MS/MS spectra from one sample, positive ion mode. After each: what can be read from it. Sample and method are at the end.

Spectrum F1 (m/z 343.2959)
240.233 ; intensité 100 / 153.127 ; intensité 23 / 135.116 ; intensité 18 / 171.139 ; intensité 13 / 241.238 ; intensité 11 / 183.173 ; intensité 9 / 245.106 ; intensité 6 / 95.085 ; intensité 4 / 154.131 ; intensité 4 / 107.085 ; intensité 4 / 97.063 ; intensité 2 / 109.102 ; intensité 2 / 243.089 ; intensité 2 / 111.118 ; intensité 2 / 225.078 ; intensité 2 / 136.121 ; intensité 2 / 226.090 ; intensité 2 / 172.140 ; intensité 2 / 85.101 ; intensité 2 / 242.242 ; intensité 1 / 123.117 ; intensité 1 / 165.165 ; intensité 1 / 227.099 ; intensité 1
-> Ion formula C19H39N2O3+; adduct and structure open. Class: Carboxylic acids and derivatives. Estimated probability 0.99. Retention 342 s.
Fragment ions: 240.233 = C15H30NO+; 183.173 = C12H23O+; 171.139 = C10H19O2+; 153.127 = C10H17O+; 135.116 = C10H15+; 95.085 = C7H11+

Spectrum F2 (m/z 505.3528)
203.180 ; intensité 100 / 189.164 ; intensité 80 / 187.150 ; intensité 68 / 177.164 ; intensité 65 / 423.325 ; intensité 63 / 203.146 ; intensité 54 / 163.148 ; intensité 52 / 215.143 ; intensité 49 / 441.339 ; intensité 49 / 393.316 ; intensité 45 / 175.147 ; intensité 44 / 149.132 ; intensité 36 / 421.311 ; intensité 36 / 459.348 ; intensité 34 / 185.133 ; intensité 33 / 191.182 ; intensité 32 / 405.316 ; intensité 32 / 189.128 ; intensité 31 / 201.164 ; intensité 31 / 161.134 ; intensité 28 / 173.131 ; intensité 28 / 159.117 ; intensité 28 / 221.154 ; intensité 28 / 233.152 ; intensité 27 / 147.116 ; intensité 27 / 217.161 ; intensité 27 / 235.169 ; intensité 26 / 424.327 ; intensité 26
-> Likely formula C30H48O6 ([M+H]+, ion C30H49O6+). Estimated probability 0.96. Retention 356 s.
Fragment ions: 459.348 = C29H47O4+; 423.325 = C29H43O2+; 421.311 = C29H41O2+; 405.316 = C29H41O+; 393.316 = C28H41O+; 235.169 = C15H23O2+; 221.154 = C14H21O2+; 215.143 = C15H19O+; 203.180 = C15H23+; 201.164 = C15H21+; 189.164 = C14H21+; 185.133 = C14H17+; 177.164 = C13H21+; 163.148 = C12H19+; 159.117 = C12H15+; 149.132 = C11H17+

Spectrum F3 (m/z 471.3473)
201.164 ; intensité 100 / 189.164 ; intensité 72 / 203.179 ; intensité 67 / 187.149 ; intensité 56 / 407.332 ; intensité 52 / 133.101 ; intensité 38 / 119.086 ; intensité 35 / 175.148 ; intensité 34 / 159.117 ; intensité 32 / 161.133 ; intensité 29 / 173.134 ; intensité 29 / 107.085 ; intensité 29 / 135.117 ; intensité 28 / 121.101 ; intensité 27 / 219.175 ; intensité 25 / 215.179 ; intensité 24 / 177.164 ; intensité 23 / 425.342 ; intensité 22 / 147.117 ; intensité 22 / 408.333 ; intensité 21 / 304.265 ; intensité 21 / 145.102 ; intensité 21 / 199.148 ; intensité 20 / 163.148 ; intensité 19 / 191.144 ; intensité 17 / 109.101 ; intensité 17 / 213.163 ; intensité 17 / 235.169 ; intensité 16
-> Ion formula C30H47O4+; adduct and structure open. Class: Prenol lipids. Estimated probability 1.00. Retention 374 s.
Fragment ions: 425.342 = C29H45O2+; 407.332 = C29H43O+; 235.169 = C15H23O2+; 219.175 = C15H23O+; 215.179 = C16H23+; 213.163 = C16H21+; 203.179 = C15H23+; 201.164 = C15H21+; 199.148 = C15H19+; 189.164 = C14H21+; 187.149 = C14H19+; 177.164 = C13H21+; 175.148 = C13H19+; 163.148 = C12H19+; 161.133 = C12H17+; 159.117 = C12H15+; 147.117 = C11H15+; 145.102 = C11H13+; 135.117 = C10H15+; 133.101 = C10H13+; 121.101 = C9H13+; 119.086 = C9H11+; 109.101 = C8H13+; 107.085 = C8H11+

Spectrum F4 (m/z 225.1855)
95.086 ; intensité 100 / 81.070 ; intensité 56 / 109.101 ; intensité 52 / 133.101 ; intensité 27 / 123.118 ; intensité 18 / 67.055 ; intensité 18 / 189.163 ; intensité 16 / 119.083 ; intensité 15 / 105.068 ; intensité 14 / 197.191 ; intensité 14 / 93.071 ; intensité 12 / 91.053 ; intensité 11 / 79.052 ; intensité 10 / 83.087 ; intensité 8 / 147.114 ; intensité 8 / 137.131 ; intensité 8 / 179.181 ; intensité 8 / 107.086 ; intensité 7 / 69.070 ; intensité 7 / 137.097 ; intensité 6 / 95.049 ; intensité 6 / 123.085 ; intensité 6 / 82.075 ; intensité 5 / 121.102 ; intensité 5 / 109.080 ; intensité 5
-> Ion formula C14H25O2+; adduct and structure open. This ion alone may not settle the call. Estimated probability 0.98. Retention 379 s.
Fragment ions: 197.191 = C13H25O+; 189.163 = C14H21+; 137.097 = C9H13O+; 121.102 = C9H13+; 109.101 = C8H13+; 107.086 = C8H11+; 95.086 = C7H11+; 95.049 = C6H7O+; 81.070 = C6H9+; 69.070 = C5H9+

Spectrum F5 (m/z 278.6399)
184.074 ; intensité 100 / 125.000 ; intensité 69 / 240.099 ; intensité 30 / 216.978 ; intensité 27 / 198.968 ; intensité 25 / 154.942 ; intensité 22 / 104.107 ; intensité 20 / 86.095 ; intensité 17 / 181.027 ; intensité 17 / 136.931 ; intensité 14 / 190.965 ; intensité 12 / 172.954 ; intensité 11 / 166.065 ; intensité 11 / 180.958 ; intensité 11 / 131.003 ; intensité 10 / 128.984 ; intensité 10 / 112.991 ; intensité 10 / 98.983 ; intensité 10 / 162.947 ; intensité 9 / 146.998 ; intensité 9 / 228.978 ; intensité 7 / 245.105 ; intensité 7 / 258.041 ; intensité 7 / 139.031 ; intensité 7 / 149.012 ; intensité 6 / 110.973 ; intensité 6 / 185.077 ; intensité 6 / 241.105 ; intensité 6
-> Not annotated. Retention 385 s.

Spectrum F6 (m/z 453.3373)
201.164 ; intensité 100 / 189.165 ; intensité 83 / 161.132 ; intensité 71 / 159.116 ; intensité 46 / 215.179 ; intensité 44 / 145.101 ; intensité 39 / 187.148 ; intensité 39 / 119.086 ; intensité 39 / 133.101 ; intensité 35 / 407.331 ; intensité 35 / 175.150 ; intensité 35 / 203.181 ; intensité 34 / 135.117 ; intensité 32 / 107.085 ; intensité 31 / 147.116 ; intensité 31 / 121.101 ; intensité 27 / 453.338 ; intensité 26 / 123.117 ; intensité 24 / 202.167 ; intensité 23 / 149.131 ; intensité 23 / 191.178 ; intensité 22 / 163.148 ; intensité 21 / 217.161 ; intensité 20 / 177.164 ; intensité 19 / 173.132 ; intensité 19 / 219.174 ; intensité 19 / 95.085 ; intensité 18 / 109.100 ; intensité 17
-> Ion formula C30H45O3+; adduct and structure open. Class: Prenol lipids. Estimated probability 1.00. Retention 396 s.
Fragment ions: 453.338 = C30H45O3+ (precursor); 407.331 = C29H43O+; 219.174 = C15H23O+; 215.179 = C16H23+; 201.164 = C15H21+; 187.148 = C14H19+; 177.164 = C13H21+; 173.132 = C13H17+; 163.148 = C12H19+; 161.132 = C12H17+; 159.116 = C12H15+; 147.116 = C11H15+; 145.101 = C11H13+; 135.117 = C10H15+; 133.101 = C10H13+; 123.117 = C9H15+; 121.101 = C9H13+; 119.086 = C9H11+; 107.085 = C8H11+; 95.085 = C7H11+

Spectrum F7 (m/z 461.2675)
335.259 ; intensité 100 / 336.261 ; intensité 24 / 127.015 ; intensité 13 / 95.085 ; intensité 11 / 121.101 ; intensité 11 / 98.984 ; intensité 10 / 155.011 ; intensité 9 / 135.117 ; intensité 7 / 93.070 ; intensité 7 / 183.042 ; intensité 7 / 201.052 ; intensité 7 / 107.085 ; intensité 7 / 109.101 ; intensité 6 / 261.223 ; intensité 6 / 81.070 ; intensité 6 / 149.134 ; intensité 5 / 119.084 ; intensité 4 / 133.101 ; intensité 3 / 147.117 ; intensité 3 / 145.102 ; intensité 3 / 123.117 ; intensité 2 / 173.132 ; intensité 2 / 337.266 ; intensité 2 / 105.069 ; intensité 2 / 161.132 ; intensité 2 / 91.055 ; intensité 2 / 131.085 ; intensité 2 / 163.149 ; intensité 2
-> Likely formula C23H41O7P ([M+H]+, ion C23H42O7P+). Class: Glycerophospholipids. Estimated probability 1.00. Retention 423 s.
Fragment ions: 335.259 = C21H35O3+; 201.052 = C5H14O6P+; 183.042 = C5H12O5P+; 155.011 = C3H8O5P+; 135.117 = C10H15+; 127.015 = C2H8O4P+; 121.101 = C9H13+; 109.101 = C8H13+; 107.085 = C8H11+; 98.984 = H4O4P+; 95.085 = C7H11+; 93.070 = C7H9+; 81.070 = C6H9+
Possible structures for C23H41O7P [M+H]+ (probability): CCC=CCC=CCC=CCCCCCCCC(=O)OCC(O)COP(=O)(O)OCC, p=0.44; CCC=CCC=CCC=CCCCCCCCC(=O)OC(CO)COP(=O)(O)OCC (in silico), p=0.04; other, p=0.52

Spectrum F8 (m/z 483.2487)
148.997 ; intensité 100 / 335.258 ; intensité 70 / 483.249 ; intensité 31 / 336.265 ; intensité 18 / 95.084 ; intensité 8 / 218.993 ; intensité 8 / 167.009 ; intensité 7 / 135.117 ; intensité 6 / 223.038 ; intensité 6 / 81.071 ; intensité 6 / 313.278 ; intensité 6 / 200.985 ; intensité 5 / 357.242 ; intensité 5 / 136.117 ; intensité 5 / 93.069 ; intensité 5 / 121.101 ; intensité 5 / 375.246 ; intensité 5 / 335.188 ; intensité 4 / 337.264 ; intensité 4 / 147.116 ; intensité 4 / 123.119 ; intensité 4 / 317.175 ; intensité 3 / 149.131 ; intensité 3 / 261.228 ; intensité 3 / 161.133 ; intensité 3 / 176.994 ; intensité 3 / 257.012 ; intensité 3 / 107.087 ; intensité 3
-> Likely formula C23H41O7P ([M+Na]+, ion C23H41NaO7P+). Class: Glycerophospholipids. Estimated probability 0.98. Retention 423 s.
Fragment ions: 483.249 = C23H41NaO7P+ (precursor); 335.258 = C21H35O3+; 148.997 = C2H7NaO4P+; 147.116 = C11H15+; 135.117 = C10H15+; 121.101 = C9H13+; 93.069 = C7H9+; 81.071 = C6H9+
Possible structures for C23H41O7P [M+Na]+ (probability): CCC=CCC=CCC=CCCCCCCCC(=O)OCC(O)COP(=O)(O)OCC, p=0.43; CCC=CCC=CCC=CCCCCCCCC(=O)OC(CO)COP(=O)(O)OCC (in silico), p=0.03; other, p=0.54

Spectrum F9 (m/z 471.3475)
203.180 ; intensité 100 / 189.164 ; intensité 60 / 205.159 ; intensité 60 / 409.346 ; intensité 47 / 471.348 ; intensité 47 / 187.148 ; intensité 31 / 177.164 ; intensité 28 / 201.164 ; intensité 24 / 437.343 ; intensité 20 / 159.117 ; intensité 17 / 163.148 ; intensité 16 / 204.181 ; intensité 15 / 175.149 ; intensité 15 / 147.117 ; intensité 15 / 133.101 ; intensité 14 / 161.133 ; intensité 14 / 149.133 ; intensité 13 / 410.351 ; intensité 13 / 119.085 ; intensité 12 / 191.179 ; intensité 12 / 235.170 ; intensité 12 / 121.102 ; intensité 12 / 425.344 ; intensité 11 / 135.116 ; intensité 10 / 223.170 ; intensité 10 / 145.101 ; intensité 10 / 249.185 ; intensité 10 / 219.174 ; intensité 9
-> Ion formula C30H47O4+; adduct and structure open. Class: Prenol lipids. Estimated probability 1.00. Retention 431 s.
Fragment ions: 471.348 = C30H47O4+ (precursor); 409.346 = C29H45O+; 249.185 = C16H25O2+; 235.170 = C15H23O2+; 219.174 = C15H23O+; 205.159 = C14H21O+; 203.180 = C15H23+; 201.164 = C15H21+; 191.179 = C14H23+; 189.164 = C14H21+; 187.148 = C14H19+; 177.164 = C13H21+; 175.149 = C13H19+; 163.148 = C12H19+; 161.133 = C12H17+; 159.117 = C12H15+; 149.133 = C11H17+; 147.117 = C11H15+; 145.101 = C11H13+; 135.116 = C10H15+; 133.101 = C10H13+; 121.102 = C9H13+; 119.085 = C9H11+

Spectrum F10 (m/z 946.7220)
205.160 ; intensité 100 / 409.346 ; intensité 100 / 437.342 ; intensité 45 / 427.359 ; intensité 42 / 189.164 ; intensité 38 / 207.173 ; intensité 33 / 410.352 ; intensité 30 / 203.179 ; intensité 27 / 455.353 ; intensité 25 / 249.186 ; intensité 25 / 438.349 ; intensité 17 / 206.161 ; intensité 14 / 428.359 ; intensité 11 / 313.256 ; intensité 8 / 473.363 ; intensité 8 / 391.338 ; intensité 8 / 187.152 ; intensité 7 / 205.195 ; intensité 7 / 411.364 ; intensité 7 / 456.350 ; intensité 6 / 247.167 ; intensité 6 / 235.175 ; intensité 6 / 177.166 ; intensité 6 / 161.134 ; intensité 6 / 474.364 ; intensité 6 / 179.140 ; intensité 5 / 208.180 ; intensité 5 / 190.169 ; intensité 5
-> No annotation. Retention 438 s.

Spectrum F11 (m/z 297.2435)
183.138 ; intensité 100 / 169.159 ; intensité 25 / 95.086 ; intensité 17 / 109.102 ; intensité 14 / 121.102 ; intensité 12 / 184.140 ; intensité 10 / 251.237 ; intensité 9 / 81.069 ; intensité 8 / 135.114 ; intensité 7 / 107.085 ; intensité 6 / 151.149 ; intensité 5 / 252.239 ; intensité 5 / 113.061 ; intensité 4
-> Ion formula C18H33O3+; adduct and structure open. Estimated probability 0.99. Retention 455 s.
Fragment ions: 251.237 = C17H31O+; 183.138 = C11H19O2+; 169.159 = C11H21O+; 151.149 = C11H19+; 113.061 = C6H9O2+; 109.102 = C8H13+; 107.085 = C8H11+; 95.086 = C7H11+

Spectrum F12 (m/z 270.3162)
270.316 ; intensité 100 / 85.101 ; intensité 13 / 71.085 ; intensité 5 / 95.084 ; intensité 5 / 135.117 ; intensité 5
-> Ion formula C18H40N+; adduct and structure open. Class: Organonitrogen compounds. Estimated probability 1.00. Retention 470 s.
Fragment ions: 270.316 = C18H40N+ (precursor); 85.101 = C6H13+; 71.085 = C5H11+

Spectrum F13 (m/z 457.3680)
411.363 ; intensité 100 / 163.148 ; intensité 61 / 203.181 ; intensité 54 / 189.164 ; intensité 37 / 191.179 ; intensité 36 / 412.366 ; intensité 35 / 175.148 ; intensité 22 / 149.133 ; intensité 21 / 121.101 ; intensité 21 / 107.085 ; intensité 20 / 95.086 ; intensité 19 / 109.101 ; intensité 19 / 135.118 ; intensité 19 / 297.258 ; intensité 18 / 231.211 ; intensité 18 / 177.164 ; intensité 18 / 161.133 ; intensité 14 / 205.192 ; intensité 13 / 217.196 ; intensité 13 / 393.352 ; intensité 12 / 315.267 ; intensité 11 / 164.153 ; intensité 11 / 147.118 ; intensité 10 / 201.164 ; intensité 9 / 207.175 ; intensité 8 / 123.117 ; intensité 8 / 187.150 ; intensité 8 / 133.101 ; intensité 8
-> Likely formula C30H48O3 ([M+H]+, ion C30H49O3+). Class: Prenol lipids. Estimated probability 0.95. Retention 503 s.
Fragment ions: 411.363 = C29H47O+; 393.352 = C29H45+; 297.258 = C22H33+; 231.211 = C17H27+; 217.196 = C16H25+; 207.175 = C14H23O+; 201.164 = C15H21+; 191.179 = C14H23+; 189.164 = C14H21+; 177.164 = C13H21+; 175.148 = C13H19+; 163.148 = C12H19+; 161.133 = C12H17+; 149.133 = C11H17+; 133.101 = C10H13+; 123.117 = C9H15+; 121.101 = C9H13+; 109.101 = C8H13+; 107.085 = C8H11+; 95.086 = C7H11+
Possible structures for C30H48O3 [M+H]+ (probability): Oleanolic acid, CC1(C)CCC2(C(=O)O)CCC3(C)C(=CCC4C5(C)CCC(O)C(C)(C)C5CCC43C)C2C1, p=0.30; Ursolic acid, CC1CCC2(C(=O)O)CCC3(C)C(=CCC4C5(C)CCC(O)C(C)(C)C5CCC43C)C2C1C, p=0.15; CC(C)=C1CCC2(C(=O)O)CCC3(C)C(CCC4C5(C)CCC(O)C(C)(C)C5CCC43C)C12, p=0.08; 28-oxoallobetulin, CC1(C)CCC23CCC4(C)C(CCC5C6(C)CCC(O)C(C)(C)C6CCC54C)C2C1OC3=O, p=0.04; Maprounic acid, CC1(C)CCC2(C(=O)O)CC=C3C(C)(CCC4C3(C)CCC3C(C)(C)C(O)CCC43C)C2C1, p=0.03; other, p=0.40

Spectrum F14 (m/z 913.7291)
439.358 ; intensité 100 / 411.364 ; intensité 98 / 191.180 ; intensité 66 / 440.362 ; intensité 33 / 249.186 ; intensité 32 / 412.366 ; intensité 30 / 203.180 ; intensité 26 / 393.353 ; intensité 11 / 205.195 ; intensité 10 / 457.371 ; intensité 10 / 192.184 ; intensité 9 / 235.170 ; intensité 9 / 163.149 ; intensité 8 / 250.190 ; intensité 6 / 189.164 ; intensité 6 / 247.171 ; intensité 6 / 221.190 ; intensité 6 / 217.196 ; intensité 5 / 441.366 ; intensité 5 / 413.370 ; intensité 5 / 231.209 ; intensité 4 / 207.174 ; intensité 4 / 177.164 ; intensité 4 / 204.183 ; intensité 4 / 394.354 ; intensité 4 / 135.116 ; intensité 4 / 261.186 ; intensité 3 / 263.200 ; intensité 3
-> Ion formula C60H97O6+; adduct and structure open. Estimated probability 0.96. Retention 504 s.
Fragment ions: 439.358 = C30H47O2+; 411.364 = C29H47O+; 393.353 = C29H45+; 249.186 = C16H25O2+; 235.170 = C15H23O2+; 221.190 = C15H25O+; 207.174 = C14H23O+; 205.195 = C15H25+; 203.180 = C15H23+; 191.180 = C14H23+; 189.164 = C14H21+; 177.164 = C13H21+

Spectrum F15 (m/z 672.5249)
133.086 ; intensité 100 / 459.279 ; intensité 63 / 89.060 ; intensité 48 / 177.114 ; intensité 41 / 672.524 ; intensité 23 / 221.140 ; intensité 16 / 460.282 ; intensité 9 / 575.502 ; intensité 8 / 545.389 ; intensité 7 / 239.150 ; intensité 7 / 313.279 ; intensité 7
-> Ion formula C34H74NO11+; adduct and structure open. Class: Organooxygen compounds. Estimated probability 0.98. Retention 506 s.
Fragment ions: 672.524 = C34H74NO11+ (precursor); 459.279 = C20H43O11+; 177.114 = C11H15NO+•; 133.086 = C6H13O3+; 89.060 = C4H9O2+

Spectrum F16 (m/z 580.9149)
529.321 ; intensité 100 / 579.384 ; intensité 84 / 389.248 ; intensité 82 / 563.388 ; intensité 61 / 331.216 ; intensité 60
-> Not annotated. Retention 521 s.

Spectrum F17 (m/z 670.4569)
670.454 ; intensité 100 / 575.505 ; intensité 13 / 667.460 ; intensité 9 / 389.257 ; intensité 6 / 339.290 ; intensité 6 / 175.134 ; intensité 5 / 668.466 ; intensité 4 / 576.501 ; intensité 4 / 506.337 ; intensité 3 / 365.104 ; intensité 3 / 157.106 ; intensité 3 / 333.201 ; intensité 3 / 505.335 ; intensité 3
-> Unassigned. Retention 559 s.

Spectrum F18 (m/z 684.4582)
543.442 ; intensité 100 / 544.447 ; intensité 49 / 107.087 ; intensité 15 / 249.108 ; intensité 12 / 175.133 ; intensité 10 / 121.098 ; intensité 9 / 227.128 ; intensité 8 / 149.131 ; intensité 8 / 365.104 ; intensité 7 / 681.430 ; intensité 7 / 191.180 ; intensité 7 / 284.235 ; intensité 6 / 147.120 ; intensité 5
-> [M+H]+ of PE 32:4, C37H66NO8P (rule-based lipid annotation). Sum composition; the individual chains are not resolved. Retention 574 s.
Fragment ions: 543.442 = C35H59O4+; 227.128 = C12H19O4+; 191.180 = C14H23+; 175.133 = C9H19O3+

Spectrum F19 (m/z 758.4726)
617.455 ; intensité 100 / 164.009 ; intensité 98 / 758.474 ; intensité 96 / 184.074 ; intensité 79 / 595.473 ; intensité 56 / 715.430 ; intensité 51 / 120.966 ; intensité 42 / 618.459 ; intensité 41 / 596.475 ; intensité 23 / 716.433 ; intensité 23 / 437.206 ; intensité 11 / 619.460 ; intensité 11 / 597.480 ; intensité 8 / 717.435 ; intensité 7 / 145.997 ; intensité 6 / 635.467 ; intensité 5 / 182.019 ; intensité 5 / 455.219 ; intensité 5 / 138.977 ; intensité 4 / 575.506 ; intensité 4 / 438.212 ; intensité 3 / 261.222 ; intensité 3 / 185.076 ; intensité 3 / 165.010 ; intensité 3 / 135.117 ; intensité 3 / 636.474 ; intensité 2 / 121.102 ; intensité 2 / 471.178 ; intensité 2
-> Ion formula C41H70NNaO8P+; adduct and structure open. Class: Glycerophospholipids. Estimated probability 0.92. Retention 582 s.
Fragment ions: 758.474 = C41H70NNaO8P+ (precursor); 715.430 = C39H65NaO8P+; 595.473 = C39H63O4+; 437.206 = C21H35NaO6P+; 182.019 = C2H10NNaO5P+; 164.009 = C2H8NNaO4P+

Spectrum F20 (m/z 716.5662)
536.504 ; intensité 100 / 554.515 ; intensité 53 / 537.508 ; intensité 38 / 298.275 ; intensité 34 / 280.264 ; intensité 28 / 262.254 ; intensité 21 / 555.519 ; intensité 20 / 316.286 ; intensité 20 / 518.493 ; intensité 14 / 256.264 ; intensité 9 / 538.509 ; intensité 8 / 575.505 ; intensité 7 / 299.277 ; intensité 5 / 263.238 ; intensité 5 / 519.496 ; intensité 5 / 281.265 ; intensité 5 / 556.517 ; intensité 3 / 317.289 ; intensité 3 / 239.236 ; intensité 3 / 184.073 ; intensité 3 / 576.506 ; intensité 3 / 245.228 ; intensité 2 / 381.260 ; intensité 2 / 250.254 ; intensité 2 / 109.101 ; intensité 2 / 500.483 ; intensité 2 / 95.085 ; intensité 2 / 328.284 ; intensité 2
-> Likely formula C40H77NO9 ([M+H]+, ion C40H78NO9+). Class: Fatty Acyls. Estimated probability 0.99. Retention 591 s.
Fragment ions: 575.505 = C37H67O4+; 554.515 = C34H68NO4+; 536.504 = C34H66NO3+; 518.493 = C34H64NO2+; 298.275 = C18H36NO2+; 280.264 = C18H34NO+; 263.238 = C18H31O+; 262.254 = C18H32N+; 256.264 = C16H34NO+

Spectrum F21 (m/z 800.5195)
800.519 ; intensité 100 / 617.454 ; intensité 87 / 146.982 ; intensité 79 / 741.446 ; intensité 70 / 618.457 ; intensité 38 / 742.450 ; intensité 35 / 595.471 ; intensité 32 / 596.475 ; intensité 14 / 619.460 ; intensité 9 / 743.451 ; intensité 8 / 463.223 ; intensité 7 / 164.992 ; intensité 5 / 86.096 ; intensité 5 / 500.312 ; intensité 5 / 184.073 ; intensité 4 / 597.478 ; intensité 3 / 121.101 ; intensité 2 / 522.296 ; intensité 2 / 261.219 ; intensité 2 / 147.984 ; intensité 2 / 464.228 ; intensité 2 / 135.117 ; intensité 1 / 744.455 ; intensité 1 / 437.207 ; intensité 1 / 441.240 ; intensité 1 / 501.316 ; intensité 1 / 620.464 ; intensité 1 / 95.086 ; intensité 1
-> Likely formula C44H76NO8P ([M+Na]+, ion C44H76NNaO8P+). Class: Glycerophospholipids. Estimated probability 0.97. Retention 593 s.
Fragment ions: 800.519 = C44H76NNaO8P+ (precursor); 741.446 = C41H67NaO8P+; 164.992 = C2H7NaO5P+; 146.982 = C2H5NaO4P+; 86.096 = C5H12N+

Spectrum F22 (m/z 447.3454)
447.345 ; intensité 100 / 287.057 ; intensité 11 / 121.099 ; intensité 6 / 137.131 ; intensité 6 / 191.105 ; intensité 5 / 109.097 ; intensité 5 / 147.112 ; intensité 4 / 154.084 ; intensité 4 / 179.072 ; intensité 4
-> Not annotated. Retention 606 s.

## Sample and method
Source given for the study: food metagenome
Instrument: maXis
Sample: food category: food_source_plant; material: Peach_raw; method: C18 reverse phase UHPLC, ESI positive, Bruker maXis impact HD; extract: ethanol-water (19:1); setting: solid material, frozen
Project: GFOP - Food - Beverage - Data set 1
